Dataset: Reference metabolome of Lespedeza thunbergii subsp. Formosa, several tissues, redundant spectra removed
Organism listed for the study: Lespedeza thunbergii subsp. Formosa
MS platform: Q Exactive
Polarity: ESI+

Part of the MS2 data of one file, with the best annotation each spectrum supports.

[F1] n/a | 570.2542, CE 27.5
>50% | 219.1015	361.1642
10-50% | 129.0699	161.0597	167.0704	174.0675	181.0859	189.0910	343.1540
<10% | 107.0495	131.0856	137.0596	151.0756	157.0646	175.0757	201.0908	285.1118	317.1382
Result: Level 3: related to the [M+NH4]+ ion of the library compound, COc1ccc(C2Oc3c(OC)cc(CCCO)cc3C2COC2OC(CO)C(O)C(O)C2O)cc1OC, with +O (+15.9949 Da). Likely C27H36O12, observed as [M+NH4]+. The link is tentative.

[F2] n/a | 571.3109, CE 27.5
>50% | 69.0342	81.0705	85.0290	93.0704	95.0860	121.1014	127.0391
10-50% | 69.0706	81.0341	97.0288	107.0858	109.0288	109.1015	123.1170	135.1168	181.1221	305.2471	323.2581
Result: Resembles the [M+H]+ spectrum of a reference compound (C=C1CCC2C(C)(COC3OC(COC(=O)CC(=O)O)C(O)C(O)C3O)CCCC2(C)C1CCC1=CCOC1=O, m/z 567.2800); the precursor differs by +H4. That gives C29H46O11 ([M+H]+). Treat the relationship as a lead only.

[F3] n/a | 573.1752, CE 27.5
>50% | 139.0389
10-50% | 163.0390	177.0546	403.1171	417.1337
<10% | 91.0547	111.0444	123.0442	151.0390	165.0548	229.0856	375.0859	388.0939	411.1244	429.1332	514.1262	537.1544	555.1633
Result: Best ion formula, uncertain: C32H29O10+.
